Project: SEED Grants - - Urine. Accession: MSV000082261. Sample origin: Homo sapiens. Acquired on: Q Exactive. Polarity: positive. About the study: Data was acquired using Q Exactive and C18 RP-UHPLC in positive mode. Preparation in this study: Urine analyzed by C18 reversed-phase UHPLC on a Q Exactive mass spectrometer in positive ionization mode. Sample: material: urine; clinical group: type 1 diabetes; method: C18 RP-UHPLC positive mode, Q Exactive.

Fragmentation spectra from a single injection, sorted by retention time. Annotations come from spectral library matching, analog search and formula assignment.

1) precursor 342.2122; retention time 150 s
85.0284 (1.00) [C4H5O2+] 89.0597 (0.60) [C4H9O2+] 133.0858 (0.56) [C6H13O3+] 113.0596 (0.47) [C6H9O2+] 87.0440 (0.25) [C4H7O2+] 307.1744 (0.23) [C14H27O7+ (H2O + NH3 lost)] 135.0803 (0.18) [C9H11O+] 237.1119 (0.16) 167.1060 (0.13) [C10H15O2+] 60.0812 (0.12) 265.1067 (0.12) 149.0959 (0.12) [C10H13O+] 259.0844 (0.10) 107.0854 (0.10) [C8H11+] 181.0861 (0.09) [C10H13O3+] 163.0753 (0.07) [C10H11O2+] 283.1170 (0.07) 121.1009 (0.06) [C9H13+] 131.0700 (0.06) [C6H11O3+] 177.1126 (0.05) [C8H17O4+] 221.1376 (0.05) [C10H21O5+] 79.0542 (0.05) [C6H7+] 93.0699 (0.04) [C7H9+] 144.1021 (0.04) 125.0232 (0.04) [C6H5O3+] 100.0757 (0.04) 169.1339 (0.03) 131.0522 (0.03)
Which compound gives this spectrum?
C14H32NO8+; most likely C14H28O8 as [M+NH4]+. No structure assigned.

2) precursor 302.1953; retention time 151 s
99.0803 (1.00) [C6H11O+] 302.1953 (0.76) [precursor] 85.0284 (0.31) [C4H5O2+] 159.0914 (0.25) 81.0699 (0.21) [C6H9+] 60.0811 (0.14) [C3H10N+] 285.1226 (0.12) 243.1224 (0.09) [C12H19O5+ (C3H9N lost)] 170.0599 (0.07) 71.0857 (0.07) [C5H11+] 70.0653 (0.06) [C4H8N+] 132.0806 (0.06) [C9H10N+] 116.0705 (0.06) [C5H10NO2+] 114.0548 (0.06) [C5H8NO2+] 159.1019 (0.05) [C8H15O3+] 144.1017 (0.04) [C7H14NO2+] 144.0807 (0.04) 100.0837 (0.03) 130.0650 (0.03) 95.0854 (0.03) 141.0909 (0.03) 145.0494 (0.02)
What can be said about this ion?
C15H28NO5+; most likely C15H27NO5 as [M+H]+. No structure assigned.
Possible structures for C15H27NO5 [M+H]+ (probability): CC1CCCC(CC(=O)OC(CC(=O)[O-])C[N+](C)(C)C)O1 (in silico) (12%); CCC1CCC(CC(=O)OC(CC(=O)[O-])C[N+](C)(C)C)O1 (in silico) (3%); other (85%)

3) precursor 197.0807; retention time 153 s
137.0596 (1.00) [C8H9O2+ (C2H4O2 lost)] 105.0698 (0.52) [C8H9+ (C2H4O4 lost)] 85.0284 (0.50) [C4H5O2+] 133.0647 (0.46) [C9H9O+ (CH2O2 + H2O lost)] 151.0753 (0.43) [C9H11O2+ (CH2O2 lost)] 91.0541 (0.26) [C7H7+] 109.0647 (0.23) [C7H9O+ (C3H4O3 lost)] 123.0440 (0.20) [C7H7O2+ (C3H6O2 lost)] 123.0803 (0.12) [C8H11O+ (C2H2O3 lost)] 95.0491 (0.12) [C6H7O+] 79.0543 (0.11) [C6H7+] 81.0699 (0.11) [C6H9+] 107.0489 (0.10) [C7H7O+ (C3H6O3 lost)] 121.0284 (0.09) [C7H5O2+ (C3H8O2 lost)] 113.9635 (0.08) 179.0695 (0.08) [C10H11O3+ (H2O lost)] 119.0493 (0.08) [C8H7O+ (C2H6O3 lost)] 153.0543 (0.08) [C8H9O3+ (C2H4O lost)] 161.0597 (0.08) [C10H9O2+ (2 H2O lost)] 95.0853 (0.07) [C7H11+] 135.0802 (0.07) [C9H11O+ (CH2O3 lost)] 150.0909 (0.07) 67.0545 (0.07) [C5H7+] 70.0654 (0.07) 179.1057 (0.06) 57.0339 (0.05) [C3H5O+] 93.0698 (0.05) [C7H9+] 61.0400 (0.05)
What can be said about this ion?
Ion formula C10H13O4+; adduct and structure open.

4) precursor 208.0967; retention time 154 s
91.0541 (1.00) [C7H7+] 90.0549 (0.97) [C3H8NO2+] 120.0807 (0.50) [C8H10N+ (C3H4O3 lost)] 108.0443 (0.19) [C6H6NO+] 190.1073 (0.17) 162.0907 (0.16) [C10H12NO+ (CH2O2 lost)] 101.0596 (0.15) [C5H9O2+] 55.0546 (0.11) [C4H7+] 149.0961 (0.10) [C10H13O+ (CHNO2 lost)] 84.9597 (0.09) 180.1015 (0.09) [C10H14NO2+ (CO lost)] 166.0858 (0.09) [C9H12NO2+ (C2H2O lost)] 122.0599 (0.08) [C7H8NO+ (C4H6O2 lost)] 147.0803 (0.08) [C10H11O+ (CH3NO2 lost)] 95.0854 (0.08) [C7H11+] 161.0957 (0.07) 58.0655 (0.07) [C3H8N+] 149.0595 (0.07) [C9H9O2+ (C2H5NO lost)] 83.0491 (0.07) [C5H7O+] 208.0973 (0.06) [precursor] 143.9970 (0.06) 119.0853 (0.06) [C9H11+ (C2H3NO3 lost)] 105.0697 (0.06) [C8H9+] 190.0867 (0.05) [C11H12NO2+ (H2O lost)] 148.0747 (0.05) [C9H10NO+ (C2H4O2 lost)] 107.0854 (0.05) [C8H11+] 189.0910 (0.05) 131.0853 (0.05) [C10H11+ (CH3NO3 lost)]
What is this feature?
C11H14NO3+; most likely C11H13NO3 as [M+H]+. No structure assigned.
Possible structures for C11H13NO3 [M+H]+ (probability): phenylacetylalanine, CC(NC(=O)Cc1ccccc1)C(=O)O (10%); Phenylacetylglycine methyl ester, COC(=O)CNC(=O)Cc1ccccc1 (3%); other (87%)

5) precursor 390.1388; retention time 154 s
151.0753 (1.00) [C9H11O2+] 179.0701 (0.23) [C10H11O3+] 133.0647 (0.19) [C9H9O+] 105.0698 (0.10) [C8H9+] 149.0233 (0.10) [C8H5O3+] 114.0912 (0.10) 141.0181 (0.07) [C6H5O4+] 227.1756 (0.07) 250.0383 (0.07) 85.0284 (0.06) [C4H5O2+] 135.1172 (0.05) [C10H15+] 268.0481 (0.05) 197.0805 (0.05) [C10H13O4+] 72.0808 (0.05) 195.0917 (0.04) 152.0791 (0.04) 86.0964 (0.03) 302.0325 (0.03) 144.1019 (0.03) 255.1702 (0.03) 161.0597 (0.03) 114.0660 (0.02) 159.0290 (0.02) 196.0386 (0.02) 113.0233 (0.02) 179.1062 (0.02)
Which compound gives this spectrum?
C16H24NO10+; most likely C16H20O10 as [M+NH4]+. No structure assigned.

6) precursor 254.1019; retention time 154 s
133.0647 (1.00) [C9H9O+] 105.0698 (0.72) [C8H9+] 161.0596 (0.59) [C10H9O2+ (C2H7NO3 lost)] 119.0491 (0.21) [C8H7O+] 76.0395 (0.20) [C2H6NO2+] 231.0541 (0.14) 91.0542 (0.14) [C7H7+] 177.0294 (0.13) 188.0703 (0.12) [C11H10NO2+ (CH6O3 lost)] 109.0647 (0.11) [C7H9O+] 81.0335 (0.11) [C5H5O+] 137.0594 (0.10) [C8H9O2+] 151.0750 (0.09) [C9H11O2+] 208.0970 (0.09) [C11H14NO3+ (CH2O2 lost)] 79.0544 (0.09) [C6H7+] 85.0284 (0.08) [C4H5O2+] 117.0699 (0.08) [C9H9+] 218.0813 (0.08) [C12H12NO3+ (2 H2O lost)] 254.1015 (0.07) [precursor] 213.0433 (0.07) 190.0863 (0.07) [C11H12NO2+ (CH2O2 + H2O lost)] 194.9958 (0.07) 81.0700 (0.06) [C6H9+] 179.0700 (0.06) [C10H11O3+ (C2H5NO2 lost)] 236.0921 (0.06) [C12H14NO4+ (H2O lost)] 235.1078 (0.06) 61.0400 (0.06) 219.0648 (0.05) [C12H11O4+ (H2O + NH3 lost)]
Which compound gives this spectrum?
C12H16NO5+; most likely C12H15NO5 as [M+H]+. No structure assigned.

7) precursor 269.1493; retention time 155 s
130.0498 (1.00) [C5H8NO3+] 95.0855 (0.65) [C7H11+] 107.0491 (0.52) [C7H7O+] 123.0803 (0.50) [C8H11O+] 84.0444 (0.42) [C4H6NO+] 147.0762 (0.27) [C5H11N2O3+] 129.0656 (0.22) [C5H9N2O2+] 140.1070 (0.19) [C8H14NO+] 101.0708 (0.18) [C4H9N2O+] 233.1167 (0.16) 81.0700 (0.12) [C6H9+] 187.1119 (0.11) 215.1066 (0.10) 135.0804 (0.10) [C9H11O+] 205.1221 (0.09) 83.0606 (0.08) [C4H7N2+] 111.0440 (0.08) [C6H7O2+] 93.0698 (0.07) [C7H9+] 122.0272 (0.07) 67.0546 (0.07) [C5H7+] 191.1064 (0.06) [C12H15O2+ (CH6N2O2 lost)] 85.0283 (0.06) [C4H5O2+] 61.0401 (0.05) 252.1238 (0.05) [C13H18NO4+ (NH3 lost)] 169.1014 (0.05) 145.1013 (0.04) [C11H13+] 105.0699 (0.03) 251.1276 (0.03)
Which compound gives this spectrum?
C13H21N2O4+; most likely C13H20N2O4 as [M+H]+. No structure assigned.

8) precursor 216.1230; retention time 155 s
106.0498 (1.00) [C3H8NO3+] 83.0856 (0.52) [C6H11+] 93.0699 (0.51) [C7H9+] 199.0958 (0.50) [C10H15O4+ (NH3 lost)] 88.0393 (0.50) [C3H6NO2+] 153.0908 (0.49) [C9H13O2+ (CH5NO2 lost)] 170.1175 (0.49) [C9H16NO2+ (CH2O2 lost)] 135.0803 (0.47) [C9H11O+ (CH7NO3 lost)] 86.0964 (0.46) [C5H12N+] 216.1255 (0.42) [precursor] 199.0597 (0.34) 72.0810 (0.30) [C4H10N+] 60.0447 (0.24) [C2H6NO+] 55.0546 (0.22) [C4H7+] 130.0649 (0.20) [C9H8N+ (CH10O4 lost)] 69.0702 (0.15) [C5H9+] 81.0337 (0.15) [C5H5O+] 91.0542 (0.13) [C7H7+] 111.0806 (0.13) [C7H11O+] 61.0401 (0.12) 133.1012 (0.11) 163.0754 (0.11) [C10H11O2+ (2 H2O + NH3 lost)] 107.0854 (0.10) [C8H11+] 181.0856 (0.09) [C10H13O3+ (H2O + NH3 lost)] 149.9964 (0.09) 198.1124 (0.09) [C10H16NO3+ (H2O lost)] 105.0699 (0.09) [C8H9+] 85.0285 (0.08) [C4H5O2+]
Annotation?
C10H18NO4+; most likely C10H17NO4 as [M+H]+. No structure assigned.

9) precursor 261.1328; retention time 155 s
225.1122 (1.00) [C12H17O4+ (2 H2O lost)] 85.0284 (0.89) [C4H5O2+] 125.0596 (0.64) [C7H9O2+] 161.0959 (0.54) [C11H13O+] 207.1014 (0.50) [C12H15O3+ (3 H2O lost)] 189.0908 (0.43) [C12H13O2+ (H8O4 lost)] 243.1225 (0.41) [C12H19O5+ (H2O lost)] 143.0702 (0.36) [C7H11O3+] 119.0855 (0.34) [C9H11+] 165.0910 (0.33) [C10H13O2+ (C2H8O4 lost)] 179.1065 (0.29) [C11H15O2+ (CH6O4 lost)] 183.1014 (0.25) [C10H15O3+ (C2H6O3 lost)] 109.0284 (0.21) [C6H5O2+] 147.0803 (0.20) [C10H11O+] 133.1011 (0.19) [C10H13+] 69.0702 (0.18) [C5H9+] 245.1205 (0.18) 201.1121 (0.17) [C10H17O4+ (C2H4O2 lost)] 137.0961 (0.17) [C9H13O+] 91.0542 (0.13) [C7H7+] 149.0960 (0.13) [C10H13O+] 81.0700 (0.12) [C6H9+] 97.0647 (0.12) [C6H9O+] 79.0543 (0.11) [C6H7+] 167.1066 (0.11) [C10H15O2+ (C2H6O4 lost)] 81.0336 (0.10) [C5H5O+] 121.1011 (0.10) [C9H13+] 60.0812 (0.09)
Which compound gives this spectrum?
C12H21O6+; most likely C12H20O6 as [M+H]+. No structure assigned.

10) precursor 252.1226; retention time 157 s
120.0807 (1.00) [C8H10N+] 166.0862 (0.37) [C9H12NO2+ (C4H6O2 lost)] 206.1175 (0.14) [C12H16NO2+ (CH2O2 lost)] 87.0441 (0.04) [C4H7O2+] 121.0841 (0.04) 146.0600 (0.04) 252.1227 (0.03) [precursor] 131.0490 (0.02) 149.0596 (0.02)
Which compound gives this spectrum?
C13H18NO4+; most likely C13H17NO4 as [M+H]+. No structure assigned.

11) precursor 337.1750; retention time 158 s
337.1753 (1.00) [precursor] 85.0284 (0.95) [C4H5O2+] 148.0756 (0.87) [C9H10NO+] 176.0705 (0.67) [C10H10NO2+] 94.0651 (0.51) [C6H8N+] 278.1016 (0.18) [C14H16NO5+ (C3H9N lost)] 60.0812 (0.18) [C3H10N+] 194.0810 (0.13) [C10H12NO3+] 185.0443 (0.11) [C8H9O5+] 130.0651 (0.10) [C9H8N+] 144.1019 (0.08) [C7H14NO2+] 101.0232 (0.03) 149.0792 (0.03) 177.0743 (0.03) 57.0339 (0.03) 162.1122 (0.03) 130.0860 (0.03) 86.0317 (0.02)
Identity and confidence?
C17H25N2O5+; most likely C17H24N2O5 as [M+H]+. No structure assigned.
Possible structures for C17H24N2O5 [M+H]+ (probability): C[N+](C)(C)CC(CC(=O)[O-])OC(=O)CCC(=O)Nc1ccccc1 (in silico) (22%); other (78%)

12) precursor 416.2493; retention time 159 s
99.0439 (1.00) [C5H7O2+] 202.1071 (0.28) [C9H16NO4+] 117.0545 (0.14) [C5H9O3+] 73.0286 (0.10) [C3H5O2+] 89.0596 (0.09) [C4H9O2+] 123.1168 (0.07) [C9H15+] 145.0493 (0.06) [C6H9O4+] 161.0807 (0.06) [C7H13O4+] 133.0860 (0.05) [C6H13O3+] 216.1227 (0.04) 163.0388 (0.03) 137.0596 (0.03) 381.2125 (0.02) 205.1069 (0.02) 81.0698 (0.02) 205.0497 (0.02)
Which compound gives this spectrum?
Ion formula C17H38NO10+; adduct and structure open.

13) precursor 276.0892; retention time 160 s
170.0633 (1.00) [C8H12NOS+] 212.0738 (0.43) [C10H14NO2S+ (CH2O2 + H2O lost)] 99.0262 (0.39) [C5H7S+] 116.0527 (0.30) [C5H10NS+] 194.0632 (0.27) [C10H12NOS+ (CH6O4 lost)] 230.0844 (0.26) [C10H16NO3S+ (CH2O2 lost)] 60.0448 (0.23) [C2H6NO+] 216.0689 (0.21) [C9H14NO3S+ (C2H4O2 lost)] 130.0498 (0.17) [C5H8NO3+] 158.0633 (0.13) [C7H12NOS+] 144.0477 (0.13) [C6H10NOS+] 84.0444 (0.12) [C4H6NO+] 145.0316 (0.12) [C6H9O2S+] 152.0527 (0.11) [C8H10NS+] 113.0596 (0.11) [C6H9O2+] 129.0521 (0.09) 153.0367 (0.07) [C8H9OS+] 127.0211 (0.07) [C6H7OS+] 188.0737 (0.07) [C8H14NO2S+ (C3H4O3 lost)] 186.0579 (0.06) [C8H12NO2S+ (C3H6O3 lost)] 258.0786 (0.06) [C11H16NO4S+ (H2O lost)] 95.0491 (0.06) [C6H7O+] 162.0584 (0.06) [C6H12NO2S+] 217.0534 (0.06) [C9H13O4S+ (C2H5NO lost)] 259.1000 (0.05) 219.0349 (0.04) 199.0960 (0.04) [C10H15O4+ (CH3NOS lost)] 73.0285 (0.04) [C3H5O2+]
Annotation?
C11H18NO5S+; most likely C11H17NO5S as [M+H]+. No structure assigned.

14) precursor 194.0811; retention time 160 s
119.0491 (1.00) [C8H7O+ (C2H5NO2 lost)] 135.0439 (0.22) [C8H7O2+ (C2H5NO lost)] 133.1010 (0.16) 105.0698 (0.08) [C8H9+ (C2H3NO3 lost)] 91.0542 (0.08) [C7H7+] 133.0648 (0.06) [C9H9O+ (CH3NO2 lost)] 93.0698 (0.06) [C7H9+] 135.0803 (0.05) [C9H11O+ (CHNO2 lost)] 109.0647 (0.05) [C7H9O+ (C3H3NO2 lost)] 135.1167 (0.05) 120.0523 (0.05) 105.0334 (0.05) [C7H5O+ (C3H7NO2 lost)] 58.0655 (0.05) [C3H8N+] 147.1165 (0.05) 194.0797 (0.04) [precursor] 175.1117 (0.04) 119.0852 (0.04) 131.0854 (0.04) 134.1046 (0.03) 137.0709 (0.03) 61.0400 (0.03) 107.0854 (0.03) 135.0079 (0.03) 116.9968 (0.03) 149.0959 (0.03) 147.0801 (0.03) 152.0704 (0.03) 95.0492 (0.03)
Best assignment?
Ion formula C10H12NO3+; adduct and structure open.

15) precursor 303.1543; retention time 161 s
102.0549 (1.00) [C4H8NO2+] 86.0965 (0.68) [C5H12N+] 144.0655 (0.55) [C6H10NO3+] 172.0604 (0.24) [C7H10NO4+] 132.1018 (0.13) [C6H14NO2+] 85.0284 (0.09) [C4H5O2+] 70.0291 (0.06) [C3H4NO+] 261.1442 (0.05) [C11H21N2O5+ (C2H2O lost)] 201.1235 (0.04) [C9H17N2O3+] 225.1246 (0.04) 60.0448 (0.04) [C2H6NO+] 215.1390 (0.04) 155.1178 (0.04) 99.0803 (0.03) 81.0699 (0.03) 130.0500 (0.03) 183.1137 (0.03) 198.1118 (0.03) 88.0393 (0.02) 245.0805 (0.02) 257.1504 (0.02) 61.0400 (0.02) 60.0812 (0.02)
What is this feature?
C13H23N2O6+; most likely C13H22N2O6 as [M+H]+. No structure assigned.

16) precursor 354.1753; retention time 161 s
143.1066 (1.00) [C8H15O2+] 97.1012 (0.65) [C7H13+] 125.0960 (0.17) [C8H13O+] 55.0547 (0.10) [C4H7+] 83.0856 (0.08) [C6H11+] 178.0860 (0.08) [C10H12NO2+] 132.0808 (0.06) 85.0285 (0.04) 144.1098 (0.03) 161.1170 (0.03) 69.0702 (0.03) 177.0904 (0.02)
Identity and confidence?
C14H28NO9+; most likely C14H24O9 as [M+NH4]+. No structure assigned.

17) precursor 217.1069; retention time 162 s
135.0803 (1.00) [C9H11O+ (CH6O4 lost)] 153.0909 (0.98) [C9H13O2+ (CH2O2 + H2O lost)] 93.0698 (0.87) [C7H9+] 199.0964 (0.75) [C10H15O4+ (H2O lost)] 125.0960 (0.52) [C8H13O+ (C2H4O4 lost)] 163.0753 (0.34) [C10H11O2+ (3 H2O lost)] 107.0491 (0.23) [C7H7O+] 117.0698 (0.20) [C9H9+] 162.1124 (0.18) 91.0543 (0.17) [C7H7+] 85.0285 (0.15) [C4H5O2+] 107.0855 (0.14) [C8H11+] 181.0858 (0.14) [C10H13O3+ (2 H2O lost)] 139.0752 (0.11) [C8H11O2+ (C2H6O3 lost)] 79.0543 (0.11) [C6H7+] 155.0699 (0.10) [C8H11O3+ (C2H6O2 lost)] 121.0648 (0.07) [C8H9O+ (C2H8O4 lost)] 217.1049 (0.07) [precursor] 95.0855 (0.07) [C7H11+] 158.0599 (0.06) 157.0860 (0.06) [C8H13O3+ (C2H4O2 lost)] 154.0944 (0.06) 200.1105 (0.06) 120.0656 (0.05) 173.0812 (0.05) [C8H13O4+ (C2H4O lost)] 81.0337 (0.05) [C5H5O+] 121.1010 (0.05) [C9H13+ (CH4O5 lost)] 95.0490 (0.04) [C6H7O+]
What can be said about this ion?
C10H17O5+; most likely C10H16O5 as [M+H]+. No structure assigned.

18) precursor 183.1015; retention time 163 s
119.0854 (1.00) [C9H11+ (CH2O2 + H2O lost)] 137.0960 (0.83) [C9H13O+ (CH2O2 lost)] 95.0855 (0.76) [C7H11+ (C3H4O3 lost)] 91.0541 (0.40) [C7H7+ (C3H8O3 lost)] 109.1011 (0.37) [C8H13+ (C2H2O3 lost)] 93.0698 (0.35) [C7H9+ (C3H6O3 lost)] 165.0909 (0.33) [C10H13O2+ (H2O lost)] 113.9636 (0.32) 183.1017 (0.32) [precursor] 67.0545 (0.26) [C5H7+] 147.0803 (0.24) [C10H11O+ (2 H2O lost)] 131.9742 (0.17) 181.0512 (0.14) 69.0338 (0.11) [C4H5O+] 123.0802 (0.10) [C8H11O+ (C2H4O2 lost)] 81.0700 (0.09) [C6H9+] 105.0697 (0.07) [C8H9+ (C2H6O3 lost)] 159.9691 (0.07) 55.0183 (0.07) [C3H3O+] 79.0543 (0.07) [C6H7+] 109.0648 (0.06) [C7H9O+ (C3H6O2 lost)] 120.0886 (0.06) 95.0492 (0.06) [C6H7O+ (C4H8O2 lost)] 61.0401 (0.06) 141.9582 (0.06) 140.0406 (0.05) 71.0493 (0.05) [C4H7O+] 55.0547 (0.05) [C4H7+]
Annotation?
Ion formula C10H15O3+; adduct and structure open. May be an in-source fragment.

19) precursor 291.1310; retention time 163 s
291.1309 (1.00) [precursor] 85.0285 (0.21) [C4H5O2+] 274.1042 (0.18) [C13H17NNaO4+ (NH3 lost)] 169.0583 (0.14) [C5H10N2NaO3+] 151.0478 (0.12) [C5H8N2NaO2+] 152.0317 (0.12) [C5H7NNaO3+] 202.1071 (0.07) [C9H16NO4+ (C4H4NNa lost)] 203.0703 (0.07) [C12H11O3+ (CH9N2NaO lost)] 81.0699 (0.06) [C6H9+] 123.1168 (0.06) [C9H15+] 102.0913 (0.06) [C5H12NO+] 123.0527 (0.05) [C4H8N2NaO+] 231.0314 (0.03) 246.1097 (0.03) [C12H17NNaO3+ (CH3NO lost)] 230.1746 (0.03) 143.0939 (0.03) 145.0491 (0.03) [C6H9O4+] 60.0812 (0.03) [C3H10N+] 84.0809 (0.03) [C5H10N+] 143.0318 (0.02) [C4H8NaO4+] 61.0400 (0.02) 273.1143 (0.02) 71.0857 (0.02) [C5H11+] 219.1369 (0.01) 107.0853 (0.01) [C8H11+] 93.0700 (0.01) [C7H9+] 193.1386 (0.01) 177.1268 (0.01) [C12H17O+]
What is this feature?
C13H20N2NaO4+; most likely C13H20N2O4 as [M+Na]+. No structure assigned.

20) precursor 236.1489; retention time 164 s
201.1119 (1.00) [C10H17O4+ (H2O + NH3 lost)] 137.0960 (0.89) [C9H13O+ (CH9NO4 lost)] 165.0910 (0.63) [C10H13O2+ (H9NO3 lost)] 119.0856 (0.56) [C9H11+] 183.1018 (0.45) [C10H15O3+ (2 H2O + NH3 lost)] 61.0400 (0.45) 95.0856 (0.26) [C7H11+] 155.1067 (0.25) [C9H15O2+ (CH7NO3 lost)] 105.0698 (0.24) [C8H9+] 93.0699 (0.20) [C7H9+] 109.1010 (0.18) [C8H13+] 177.0294 (0.17) 91.0542 (0.16) [C7H7+] 147.0806 (0.16) [C10H11O+ (H11NO4 lost)] 177.1388 (0.15) 131.0854 (0.13) 189.1269 (0.13) 121.0647 (0.12) [C8H9O+] 137.0594 (0.12) [C8H9O2+ (C2H13NO3 lost)] 111.0440 (0.12) [C6H7O2+] 190.1594 (0.11) 152.9742 (0.11) 217.1221 (0.10) 159.0188 (0.10) 157.1008 (0.10) 175.1122 (0.10) 159.1169 (0.10) 81.0703 (0.09) [C6H9+]
Best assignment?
C10H22NO5+; most likely C10H18O5 as [M+NH4]+. No structure assigned. Likely class: Hydroxy acids and derivatives.
Possible structures for C10H18O5 [M+NH4]+ (probability): Hydroxysebacic acid, O=C(O)CCCCCCC(O)CC(=O)O (20%); 4-hydroxydecanedioic acid, O=C(O)CCCCCC(O)CCC(=O)O (4%); other (76%)

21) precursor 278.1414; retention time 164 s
261.1150 (1.00) [C12H21O4S+ (NH3 lost)] 137.0960 (0.80) [C9H13O+] 165.0909 (0.50) [C10H13O2+] 119.0854 (0.49) [C9H11+] 201.1117 (0.42) [C10H17O4+ (C2H7NS lost)] 183.1014 (0.37) [C10H15O3+ (C2H9NOS lost)] 189.0544 (0.22) 171.1252 (0.17) 155.1066 (0.14) [C9H15O2+] 215.0733 (0.14) [C10H15O3S+ (C2H9NO lost)] 95.0854 (0.12) [C7H11+] 147.0802 (0.12) [C10H11O+] 278.1416 (0.12) [precursor] 58.0655 (0.10) 61.0110 (0.09) [C2H5S+] 109.1011 (0.09) [C8H13+] 107.0854 (0.09) [C8H11+] 93.0698 (0.08) [C7H9+] 149.0962 (0.08) [C10H13O+] 121.1010 (0.08) [C9H13+] 123.1166 (0.08) [C9H15+] 262.1212 (0.06) 202.1067 (0.06) [C9H16NO4+ (C3H8S lost)] 173.0630 (0.05) [C8H13O2S+] 81.0700 (0.05) [C6H9+] 97.0647 (0.05) [C6H9O+] 91.0541 (0.05) [C7H7+] 216.1228 (0.05) [C10H18NO4+ (C2H6S lost)]
Best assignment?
C12H24NO4S+; most likely C12H20O4S as [M+NH4]+. No structure assigned.

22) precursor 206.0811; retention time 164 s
118.0650 (1.00) [C8H8N+ from *c1c[nH]c2ccccc12] 160.0756 (1.00) [C10H10NO+ (CH2O2 lost)] 188.0704 (0.99) [C11H10NO2+ (H2O lost)] 146.0599 (0.72) [C9H8NO+ (C2H4O2 lost)] 130.0650 (0.70) [C9H8N+ indolylmethyl (quinolinium)] 206.0806 (0.50) [precursor] 170.0599 (0.44) [C11H8NO+ (2 H2O lost)] 132.0806 (0.21) [C9H10N+ from *Cc1c[nH]c2ccccc12] 163.0025 (0.21) 144.0806 (0.18) [C10H10N+ (CH2O3 lost)] 84.9597 (0.14) 135.0076 (0.08) 116.9970 (0.06) 144.9921 (0.05) 98.9864 (0.04) 131.0723 (0.04) 189.0737 (0.04) 161.0796 (0.04) 102.9701 (0.04) 147.0804 (0.03) 142.0651 (0.03) [C10H8N+ (CH2O2 + H2O lost)] 163.0750 (0.03) 81.0336 (0.03) 181.0129 (0.03) 95.0854 (0.03) 161.0953 (0.03) 119.0686 (0.02) 83.0856 (0.02)
What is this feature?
Indolelactic acid, C11H11NO3, [M+H]+, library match (level 2). SMILES O=C(O)C(O)Cc1c[nH]c2ccccc12
